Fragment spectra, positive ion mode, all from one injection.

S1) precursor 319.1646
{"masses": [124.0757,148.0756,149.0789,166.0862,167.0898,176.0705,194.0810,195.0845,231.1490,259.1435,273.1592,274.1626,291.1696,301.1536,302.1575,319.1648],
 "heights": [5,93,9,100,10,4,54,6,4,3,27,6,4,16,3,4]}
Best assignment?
Ion C17H23N2O4+, likely [M+H]+ of C17H22N2O4; structure open. (p = 0.96). RT 177 s.
Assigned peaks: 319.1648 = precursor; 301.1536 = C17H21N2O3+ loss of H2O; 273.1592 = C16H21N2O2+ loss of CH2O2; 231.1490 = C14H19N2O+ loss of C3H4O3; 194.0810 = C10H12NO3+ loss of C7H11NO; 176.0705 = C10H10NO2+ loss of C7H13NO2; 166.0862 = C9H12NO2+ loss of C8H11NO2; 148.0756 = C9H10NO+ loss of C8H13NO3; 124.0757 = C7H10NO+ loss of C10H13NO3

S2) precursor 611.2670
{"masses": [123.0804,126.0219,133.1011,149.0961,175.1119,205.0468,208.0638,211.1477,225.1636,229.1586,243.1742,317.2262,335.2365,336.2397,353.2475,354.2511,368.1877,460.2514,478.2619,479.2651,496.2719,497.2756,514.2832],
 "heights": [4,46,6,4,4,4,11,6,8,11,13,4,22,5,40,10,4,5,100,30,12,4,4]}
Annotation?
Ion C26H47N2O10S2+, likely [M+NH4]+ of C26H43NO10S2; structure open. (p = 0.96). RT 174 s.
Chance of each structure for C26H43NO10S2 [M+NH4]+: Taurocholenate sulfate, CC(C=CC(=O)NCCS(=O)(=O)O)C1CCC2C3C(O)CC4CC(OS(=O)(=O)O)CCC4(C)C3CC(O)C12C, p=0.10; CC(CCC(=O)NCCS(=O)(=O)O)C1CCC2C3C(OS(=O)(=O)O)CC4CC(=O)CCC4(C)C3CC(O)C12C (in silico), p=0.07; CC(CCC(=O)NCCS(=O)(=O)O)C1CCC2C3C(O)CC4CC(=O)CCC4(C)C3CC(OS(=O)(=O)O)C12C (in silico), p=0.04; other, p=0.79
Assigned peaks: 514.2832 = C26H44NO7S+ loss of H3NO3S; 478.2619 = C22H40NO10+ loss of C4H7NS2; 460.2514 = C22H38NO9+ loss of C4H9NOS2; 243.1742 = C17H23O+; 229.1586 = C16H21O+; 225.1636 = C17H21+; 211.1477 = C16H19+; 208.0638 = C7H14NO4S+; 175.1119 = C12H15O+; 133.1011 = C10H13+; 126.0219 = C2H8NO3S+; 123.0804 = C8H11O+

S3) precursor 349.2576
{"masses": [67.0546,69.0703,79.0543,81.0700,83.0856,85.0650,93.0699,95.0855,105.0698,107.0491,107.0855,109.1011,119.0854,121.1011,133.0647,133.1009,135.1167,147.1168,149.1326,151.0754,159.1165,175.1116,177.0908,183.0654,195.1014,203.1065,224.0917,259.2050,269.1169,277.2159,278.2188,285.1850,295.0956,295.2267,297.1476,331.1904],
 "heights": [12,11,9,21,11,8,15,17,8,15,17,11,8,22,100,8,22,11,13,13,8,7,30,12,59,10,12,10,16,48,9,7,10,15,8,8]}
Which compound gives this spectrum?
Ion C18H37O6+, likely [M+H]+ of C18H36O6; structure open. (p = 0.95). RT 176 s.
Chance of each structure for C18H36O6 [M+H]+: 9,10,12,13-Tetrahydroxyoctadecanoic acid, CCCCCC(O)C(O)CC(O)C(O)CCCCCCCC(=O)O, p=0.10; Tetrasclerol E, CCCC(O)C(O)CCC(O)C(O)CCCCCCCCC(=O)O, p=0.05; other, p=0.85
Assigned peaks: 295.2267 = C18H31O3+ loss of 3 H2O; 277.2159 = C18H29O2+ loss of H8O4; 259.2050 = C18H27O+ loss of H10O5; 177.0908 = C11H13O2+ loss of C7H24O4; 175.1116 = C12H15O+ loss of C6H22O5; 159.1165 = C12H15+ loss of C6H22O6; 151.0754 = C9H11O2+ loss of C9H26O4; 149.1326 = C11H17+; 147.1168 = C11H15+; 135.1167 = C10H15+; 133.1009 = C10H13+; 133.0647 = C9H9O+; 119.0854 = C9H11+; 109.1011 = C8H13+; 107.0855 = C8H11+; 107.0491 = C7H7O+; 105.0698 = C8H9+; 95.0855 = C7H11+; 93.0699 = C7H9+; 85.0650 = C5H9O+; 83.0856 = C6H11+; 81.0700 = C6H9+; 79.0543 = C6H7+; 69.0703 = C5H9+; 67.0546 = C5H7+

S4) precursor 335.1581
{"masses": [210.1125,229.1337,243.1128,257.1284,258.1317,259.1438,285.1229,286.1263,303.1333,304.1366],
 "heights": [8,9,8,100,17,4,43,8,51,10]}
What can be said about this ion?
Ion C17H23N2O5+, likely [M+H]+ of C17H22N2O5; structure open. (p = 0.99). RT 181 s.
Assigned peaks: 303.1333 = C16H19N2O4+ loss of CH4O; 285.1229 = C16H17N2O3+ loss of CH6O2; 259.1438 = C15H19N2O2+ loss of C2H4O3; 257.1284 = C15H17N2O2+ loss of C2H6O3; 243.1128 = C14H15N2O2+ loss of C3H8O3; 229.1337 = C14H17N2O+ loss of C3H6O4; 210.1125 = C11H16NO3+ loss of C6H7NO2

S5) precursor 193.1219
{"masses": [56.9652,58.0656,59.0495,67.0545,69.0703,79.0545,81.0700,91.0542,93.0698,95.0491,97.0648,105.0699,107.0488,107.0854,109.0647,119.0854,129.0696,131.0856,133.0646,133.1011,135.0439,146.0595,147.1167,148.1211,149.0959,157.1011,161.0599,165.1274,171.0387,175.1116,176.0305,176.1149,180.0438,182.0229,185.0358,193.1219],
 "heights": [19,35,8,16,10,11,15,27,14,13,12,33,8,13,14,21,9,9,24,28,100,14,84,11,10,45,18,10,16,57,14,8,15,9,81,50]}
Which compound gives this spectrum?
The ion is C12H17O2+. (p = 1.00). RT 169 s.
Assigned peaks: 193.1219 = precursor; 175.1116 = C12H15O+ loss of H2O; 165.1274 = C11H17O+ loss of CO; 157.1011 = C12H13+ loss of 2 H2O; 149.0959 = C10H13O+ loss of C2H4O; 147.1167 = C11H15+ loss of CH2O2; 135.0439 = C8H7O2+ loss of C4H10; 133.1011 = C10H13+ loss of C2H4O2; 133.0646 = C9H9O+ loss of C3H8O; 131.0856 = C10H11+ loss of C2H6O2; 129.0696 = C10H9+ loss of C2H8O2; 119.0854 = C9H11+ loss of C3H6O2; 109.0647 = C7H9O+ loss of C5H8O; 107.0854 = C8H11+ loss of C4H6O2; 107.0488 = C7H7O+ loss of C5H10O; 105.0699 = C8H9+ loss of C4H8O2; 97.0648 = C6H9O+ loss of C6H8O; 95.0491 = C6H7O+ loss of C6H10O; 93.0698 = C7H9+ loss of C5H8O2; 91.0542 = C7H7+ loss of C5H10O2; 81.0700 = C6H9+ loss of C6H8O2; 79.0545 = C6H7+ loss of C6H10O2; 69.0703 = C5H9+ loss of C7H8O2; 67.0545 = C5H7+ loss of C7H10O2; 59.0495 = C3H7O+ loss of C9H10O

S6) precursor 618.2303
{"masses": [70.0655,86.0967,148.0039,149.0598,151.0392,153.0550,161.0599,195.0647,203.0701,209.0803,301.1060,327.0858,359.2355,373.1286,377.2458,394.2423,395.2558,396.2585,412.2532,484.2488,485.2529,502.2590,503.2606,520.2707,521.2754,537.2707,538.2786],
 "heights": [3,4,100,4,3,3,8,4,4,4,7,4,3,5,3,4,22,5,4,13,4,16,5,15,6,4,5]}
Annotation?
Not annotated. RT 181 s.

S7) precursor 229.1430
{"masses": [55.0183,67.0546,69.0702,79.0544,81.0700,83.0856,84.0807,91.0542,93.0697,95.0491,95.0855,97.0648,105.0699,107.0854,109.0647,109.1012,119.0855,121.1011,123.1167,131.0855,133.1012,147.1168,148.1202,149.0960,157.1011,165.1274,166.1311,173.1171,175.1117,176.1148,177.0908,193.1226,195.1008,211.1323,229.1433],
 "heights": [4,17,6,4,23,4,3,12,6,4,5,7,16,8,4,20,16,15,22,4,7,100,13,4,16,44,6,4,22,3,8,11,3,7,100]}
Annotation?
The ion is C12H21O4+. (p = 1.00). RT 170 s.
Assigned peaks: 229.1433 = precursor; 211.1323 = C12H19O3+ loss of H2O; 193.1226 = C12H17O2+ loss of 2 H2O; 177.0908 = C11H13O2+ loss of CH8O2; 175.1117 = C12H15O+ loss of 3 H2O; 173.1171 = C9H17O3+ loss of C3H4O; 165.1274 = C11H17O+ loss of CH2O2 + H2O; 157.1011 = C12H13+ loss of H8O4; 149.0960 = C10H13O+ loss of C2H8O3; 147.1168 = C11H15+ loss of CH6O4; 133.1012 = C10H13+ loss of C2H8O4; 131.0855 = C10H11+ loss of C2H10O4; 123.1167 = C9H15+ loss of C3H6O4; 119.0855 = C9H11+ loss of C3H10O4; 109.1012 = C8H13+ loss of C4H8O4; 107.0854 = C8H11+ loss of C4H10O4; 105.0699 = C8H9+ loss of C4H12O4; 97.0648 = C6H9O+ loss of C6H12O3; 95.0855 = C7H11+ loss of C5H10O4; 93.0697 = C7H9+ loss of C5H12O4; 91.0542 = C7H7+ loss of C5H14O4; 83.0856 = C6H11+ loss of C6H10O4; 81.0700 = C6H9+ loss of C6H12O4; 69.0702 = C5H9+ loss of C7H12O4; 67.0546 = C5H7+ loss of C7H14O4

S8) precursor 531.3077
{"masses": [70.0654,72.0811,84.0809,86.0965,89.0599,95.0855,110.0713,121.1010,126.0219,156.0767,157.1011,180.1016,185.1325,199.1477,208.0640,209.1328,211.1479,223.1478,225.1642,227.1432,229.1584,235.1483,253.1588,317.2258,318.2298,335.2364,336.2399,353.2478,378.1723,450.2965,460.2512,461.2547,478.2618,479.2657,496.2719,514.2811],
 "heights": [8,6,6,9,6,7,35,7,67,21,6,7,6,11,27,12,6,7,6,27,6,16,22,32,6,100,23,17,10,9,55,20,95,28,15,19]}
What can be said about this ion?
Ion C26H47N2O7S+, likely [M+NH4]+ of C26H43NO7S; structure open. Likely class: Steroids and steroid derivatives. (p = 0.94). RT 178 s.
Chance of each structure for C26H43NO7S [M+NH4]+: 7-oxo-taurodeoxycholate, CC(CCC(=O)NCCS(=O)(=O)O)C1CCC2C3C(=O)CC4CC(O)CCC4(C)C3CC(O)C12C, p=0.44; other, p=0.56
Assigned peaks: 514.2811 = C26H44NO7S+ loss of NH3; 496.2719 = C26H42NO6S+ loss of H2O + NH3; 478.2618 = C26H40NO5S+ loss of 2 H2O + NH3; 460.2512 = C26H38NO4S+ loss of H9NO3; 229.1584 = C16H21O+; 227.1432 = C16H19O+; 225.1642 = C17H21+; 211.1479 = C16H19+; 208.0640 = C7H14NO4S+; 199.1477 = C15H19+; 185.1325 = C14H17+; 180.1016 = C10H14NO2+; 157.1011 = C12H13+; 126.0219 = C2H8NO3S+; 95.0855 = C7H11+; 86.0965 = C5H12N+; 84.0809 = C5H10N+; 72.0811 = C4H10N+; 70.0654 = C4H8N+

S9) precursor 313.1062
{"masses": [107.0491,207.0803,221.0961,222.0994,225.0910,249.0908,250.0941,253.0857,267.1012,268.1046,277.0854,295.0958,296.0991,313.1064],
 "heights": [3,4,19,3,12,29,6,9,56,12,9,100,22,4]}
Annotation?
The ion is C18H17O5+. (p = 1.00). RT 171 s.
Assigned peaks: 313.1064 = precursor; 295.0958 = C18H15O4+ loss of H2O; 277.0854 = C18H13O3+ loss of 2 H2O; 267.1012 = C17H15O3+ loss of CH2O2; 253.0857 = C16H13O3+ loss of C2H4O2; 249.0908 = C17H13O2+ loss of CH2O2 + H2O; 225.0910 = C15H13O2+ loss of C3H4O3; 221.0961 = C16H13O+ loss of C2H4O4

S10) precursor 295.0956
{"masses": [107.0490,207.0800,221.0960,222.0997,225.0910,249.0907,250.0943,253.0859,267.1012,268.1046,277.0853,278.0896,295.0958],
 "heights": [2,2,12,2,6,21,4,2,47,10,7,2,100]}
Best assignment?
The ion is C18H15O4+. (p = 1.00). RT 172 s.
Assigned peaks: 295.0958 = precursor; 277.0853 = C18H13O3+ loss of H2O; 267.1012 = C17H15O3+ loss of CO; 253.0859 = C16H13O3+ loss of C2H2O; 249.0907 = C17H13O2+ loss of CH2O2; 225.0910 = C15H13O2+ loss of C3H2O2; 221.0960 = C16H13O+ loss of C2H2O3; 107.0490 = C7H7O+ loss of C11H8O3

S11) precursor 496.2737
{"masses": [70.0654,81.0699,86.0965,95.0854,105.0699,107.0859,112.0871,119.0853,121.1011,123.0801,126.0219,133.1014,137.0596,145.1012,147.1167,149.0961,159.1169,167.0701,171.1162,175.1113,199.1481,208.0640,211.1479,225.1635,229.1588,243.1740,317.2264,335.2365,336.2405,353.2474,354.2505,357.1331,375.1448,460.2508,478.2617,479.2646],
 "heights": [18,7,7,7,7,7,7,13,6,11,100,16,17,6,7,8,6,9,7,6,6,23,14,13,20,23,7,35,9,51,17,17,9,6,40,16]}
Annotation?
Ion C26H42NO6S+, likely [M+H]+ of C26H41NO6S; structure open. Likely class: Steroids and steroid derivatives. (p = 0.79). RT 173 s.
Chance of each structure for C26H41NO6S [M+H]+: CC(CCC(=O)NCCS(=O)(=O)O)C1CCC2C3CCC4CC(=O)CCC4(C)C3=CC(O)C12C (in silico), p=0.12; CC(CCC(=O)NCCS(=O)(=O)O)C1CCC2C3CC(O)C4=CC(=O)CCC4(C)C3CCC12C (in silico), p=0.04; other, p=0.84
Assigned peaks: 478.2617 = C26H40NO5S+ loss of H2O; 460.2508 = C26H38NO4S+ loss of 2 H2O; 353.2474 = C24H33O2+ loss of C2H9NO4S; 335.2365 = C24H31O+ loss of C2H11NO5S; 317.2264 = C24H29+ loss of C2H13NO6S; 243.1740 = C17H23O+; 229.1588 = C16H21O+; 225.1635 = C17H21+; 211.1479 = C16H19+; 208.0640 = C7H14NO4S+; 199.1481 = C15H19+; 175.1113 = C12H15O+; 171.1162 = C13H15+; 167.0701 = C9H11O3+; 159.1169 = C12H15+; 149.0961 = C10H13O+; 147.1167 = C11H15+; 145.1012 = C11H13+; 137.0596 = C8H9O2+; 133.1014 = C10H13+; 126.0219 = C2H8NO3S+; 123.0801 = C8H11O+; 119.0853 = C9H11+; 107.0859 = C8H11+; 105.0699 = C8H9+; 95.0854 = C7H11+; 86.0965 = C5H12N+; 81.0699 = C6H9+; 70.0654 = C4H8N+

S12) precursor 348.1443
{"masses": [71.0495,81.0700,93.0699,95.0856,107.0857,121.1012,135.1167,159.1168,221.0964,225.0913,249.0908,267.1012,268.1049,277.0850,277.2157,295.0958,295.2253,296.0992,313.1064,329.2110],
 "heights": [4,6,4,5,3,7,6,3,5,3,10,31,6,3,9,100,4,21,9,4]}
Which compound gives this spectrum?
Ion C18H22NO6+, likely [M+NH4]+ of C18H18O6; structure open. (p = 0.97). RT 174 s.
Chance of each structure for C18H18O6 [M+NH4]+: O=C(O)CCc1ccc(O)c(-c2cc(CCC(=O)O)ccc2O)c1, p=0.21; 2,2-bis(3-hydroxyphenyl)hexanedioic acid, O=C(O)CCCC(C(=O)O)(c1cccc(O)c1)c1cccc(O)c1, p=0.05; other, p=0.74
Assigned peaks: 313.1064 = C18H17O5+ loss of H2O + NH3; 295.0958 = C18H15O4+ loss of 2 H2O + NH3; 267.1012 = C17H15O3+ loss of CH7NO3; 249.0908 = C17H13O2+ loss of CH9NO4; 221.0964 = C16H13O+ loss of C2H9NO5; 135.1167 = C10H15+; 95.0856 = C7H11+; 81.0700 = C6H9+

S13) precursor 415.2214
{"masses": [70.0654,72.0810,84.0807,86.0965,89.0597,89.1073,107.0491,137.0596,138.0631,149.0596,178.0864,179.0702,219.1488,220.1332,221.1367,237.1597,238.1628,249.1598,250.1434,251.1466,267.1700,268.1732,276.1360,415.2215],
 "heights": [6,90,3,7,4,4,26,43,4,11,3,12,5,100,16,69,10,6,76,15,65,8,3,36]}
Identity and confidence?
Ion C23H31N2O5+, likely [M+H]+ of C23H30N2O5; structure open. Likely class: Phenols. (p = 1.00). RT 166 s.
Chance of each structure for C23H30N2O5 [M+H]+: COc1cc(CCC(=O)NCCCCNC(=O)CCc2ccc(O)cc2)ccc1O (in silico), p=0.21; other, p=0.79
Assigned peaks: 415.2215 = precursor; 267.1700 = C14H23N2O3+ loss of C9H8O2; 250.1434 = C14H20NO3+ loss of C9H11NO2; 249.1598 = C14H21N2O2+ loss of C9H10O3; 237.1597 = C13H21N2O2+ loss of C10H10O3; 220.1332 = C13H18NO2+ loss of C10H13NO3; 219.1488 = C13H19N2O+ loss of C10H12O4; 179.0702 = C10H11O3+; 149.0596 = C9H9O2+; 137.0596 = C8H9O2+; 107.0491 = C7H7O+; 89.1073 = C4H13N2+; 86.0965 = C5H12N+; 72.0810 = C4H10N+; 70.0654 = C4H8N+

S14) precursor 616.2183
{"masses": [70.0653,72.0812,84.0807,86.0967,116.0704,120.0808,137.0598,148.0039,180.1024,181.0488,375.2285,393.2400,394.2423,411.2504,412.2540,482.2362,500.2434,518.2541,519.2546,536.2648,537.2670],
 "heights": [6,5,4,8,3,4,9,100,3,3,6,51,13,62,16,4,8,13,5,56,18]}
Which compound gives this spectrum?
Ion C26H43NNaO10S2+, likely [M+Na]+ of C26H43NO10S2; structure open. Likely class: Steroids and steroid derivatives. (p = 0.98). RT 178 s.
Chance of each structure for C26H43NO10S2 [M+Na]+: CC(CCC(=O)NCCS(=O)(=O)O)C1CCC2C3C(=O)CC4CC(OS(=O)(=O)O)CCC4(C)C3CC(O)C12C (in silico), p=0.07; CC(CCC(=O)NCCS(=O)(=O)O)C1CCC2C3C(OS(=O)(=O)O)CC4CC(=O)CCC4(C)C3CC(O)C12C (in silico), p=0.04; other, p=0.89
Assigned peaks: 536.2648 = C26H43NNaO7S+ loss of SO3; 518.2541 = C26H41NNaO6S+ loss of H2O4S; 411.2504 = C24H36NaO4+; 137.0598 = C8H9O2+; 86.0967 = C5H12N+; 72.0812 = C4H10N+; 70.0653 = C4H8N+

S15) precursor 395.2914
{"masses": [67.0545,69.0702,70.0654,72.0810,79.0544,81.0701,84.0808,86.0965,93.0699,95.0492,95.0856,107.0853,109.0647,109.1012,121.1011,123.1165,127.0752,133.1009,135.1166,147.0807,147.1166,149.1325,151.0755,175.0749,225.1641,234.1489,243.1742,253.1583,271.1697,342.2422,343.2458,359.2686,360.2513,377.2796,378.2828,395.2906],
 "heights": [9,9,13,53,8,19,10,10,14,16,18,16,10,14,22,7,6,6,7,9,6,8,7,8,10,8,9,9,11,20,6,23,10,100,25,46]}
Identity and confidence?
Ion C22H39N2O4+, likely [M+H]+ of C22H38N2O4; structure open. (p = 0.95). RT 166 s.
Assigned peaks: 395.2906 = precursor; 377.2796 = C22H37N2O3+ loss of H2O; 360.2513 = C22H34NO3+ loss of H2O + NH3; 359.2686 = C22H35N2O2+ loss of 2 H2O; 342.2422 = C22H32NO2+ loss of 2 H2O + NH3; 234.1489 = C14H20NO2+ loss of C8H19NO2; 175.0749 = C11H11O2+; 151.0755 = C9H11O2+; 149.1325 = C11H17+; 147.1166 = C11H15+; 147.0807 = C10H11O+; 135.1166 = C10H15+; 133.1009 = C10H13+; 127.0752 = C7H11O2+; 123.1165 = C9H15+; 109.1012 = C8H13+; 109.0647 = C7H9O+; 107.0853 = C8H11+; 95.0856 = C7H11+; 95.0492 = C6H7O+; 93.0699 = C7H9+; 86.0965 = C5H12N+; 84.0808 = C5H10N+; 81.0701 = C6H9+; 79.0544 = C6H7+; 72.0810 = C4H10N+; 70.0654 = C4H8N+; 69.0702 = C5H9+; 67.0545 = C5H7+

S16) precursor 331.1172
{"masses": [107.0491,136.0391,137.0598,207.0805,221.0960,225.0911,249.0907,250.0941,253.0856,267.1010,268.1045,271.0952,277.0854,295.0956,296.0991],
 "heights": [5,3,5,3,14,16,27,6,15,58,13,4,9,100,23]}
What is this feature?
Ion C18H19O6+, likely [M+H]+ of C18H18O6; structure open. (p = 0.90). RT 172 s.
Chance of each structure for C18H18O6 [M+H]+: O=C(O)CCc1ccc(O)c(-c2cc(CCC(=O)O)ccc2O)c1, p=0.26; O=C(O)CCc1ccc(Oc2cc(CCC(=O)O)ccc2O)cc1, p=0.08; other, p=0.66
Assigned peaks: 295.0956 = C18H15O4+ loss of 2 H2O; 277.0854 = C18H13O3+ loss of 3 H2O; 271.0952 = C16H15O4+ loss of C2H4O2; 267.1010 = C17H15O3+ loss of CH2O2 + H2O; 253.0856 = C16H13O3+ loss of C2H6O3; 249.0907 = C17H13O2+ loss of CH6O4; 225.0911 = C15H13O2+ loss of C3H6O4; 221.0960 = C16H13O+ loss of C2H6O5; 137.0598 = C8H9O2+ loss of C10H10O4; 107.0491 = C7H7O+

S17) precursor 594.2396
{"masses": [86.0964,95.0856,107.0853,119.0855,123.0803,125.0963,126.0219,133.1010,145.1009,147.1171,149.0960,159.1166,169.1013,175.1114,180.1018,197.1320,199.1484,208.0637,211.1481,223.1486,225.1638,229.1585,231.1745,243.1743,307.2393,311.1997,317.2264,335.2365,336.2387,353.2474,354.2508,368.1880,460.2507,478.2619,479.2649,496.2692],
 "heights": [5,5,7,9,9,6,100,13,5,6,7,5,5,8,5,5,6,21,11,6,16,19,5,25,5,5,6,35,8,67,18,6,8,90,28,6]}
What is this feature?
Ion C26H44NO10S2+, likely [M+H]+ of C26H43NO10S2; structure open. Likely class: Steroids and steroid derivatives. (p = 0.91). RT 173 s.
Chance of each structure for C26H43NO10S2 [M+H]+: CC(CCC(=O)NCCS(=O)(=O)O)C1CCC2C3C(OS(=O)(=O)O)CC4CC(=O)CCC4(C)C3CC(O)C12C (in silico), p=0.08; CC(CCC(=O)NCCS(=O)(=O)O)C1CCC2C3C(O)C=C4CC(OS(=O)(=O)O)CCC4(C)C3CC(O)C12C, p=0.07; CC(CCC(=O)NCCS(=O)(=O)O)C1CCC2C3C(O)CC4CC(=O)CCC4(C)C3CC(OS(=O)(=O)O)C12C (in silico), p=0.06; other, p=0.79
Assigned peaks: 478.2619 = C22H40NO10+ loss of C4H4S2; 368.1880 = C19H30NO4S+; 353.2474 = C24H33O2+; 335.2365 = C24H31O+; 317.2264 = C24H29+; 311.1997 = C21H27O2+; 243.1743 = C17H23O+; 231.1745 = C16H23O+; 229.1585 = C16H21O+; 225.1638 = C17H21+; 223.1486 = C17H19+; 211.1481 = C16H19+; 208.0637 = C7H14NO4S+; 199.1484 = C15H19+; 197.1320 = C15H17+; 180.1018 = C10H14NO2+; 175.1114 = C12H15O+; 169.1013 = C13H13+; 159.1166 = C12H15+; 149.0960 = C10H13O+; 147.1171 = C11H15+; 145.1009 = C11H13+; 133.1010 = C10H13+; 126.0219 = C2H8NO3S+; 125.0963 = C8H13O+; 123.0803 = C8H11O+; 119.0855 = C9H11+; 107.0853 = C8H11+; 95.0856 = C7H11+; 86.0964 = C5H12N+

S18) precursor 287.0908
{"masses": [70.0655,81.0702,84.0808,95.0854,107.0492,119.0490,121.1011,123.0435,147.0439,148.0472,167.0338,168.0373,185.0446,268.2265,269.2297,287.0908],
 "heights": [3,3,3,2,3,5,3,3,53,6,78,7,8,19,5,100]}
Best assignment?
Formula C16H14O5, ion [M+H]+. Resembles Sakuranetin (COc1cc(O)c2c(c1)OC(c1ccc(O)cc1)CC2=O) but not peak for peak; possibly an isomer. RT 169 s.
Assigned peaks: 287.0908 = precursor; 167.0338 = C8H7O4+ loss of C8H8O; 147.0439 = C9H7O2+ loss of C7H8O3; 123.0435 = C7H7O2+ loss of C9H8O3; 119.0490 = C8H7O+ loss of C8H8O4

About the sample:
Source: Mus musculus
Mass spectrometer: Q Exactive
Study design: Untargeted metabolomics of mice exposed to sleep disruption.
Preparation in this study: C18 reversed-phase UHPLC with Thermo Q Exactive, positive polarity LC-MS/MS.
Strain: C57BL/6N
Method: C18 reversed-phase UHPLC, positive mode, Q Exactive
Treatment: sleep disruption (group not specified)
Dataset: ONR MouseStudy
Keywords: Sleep disruption
Accession: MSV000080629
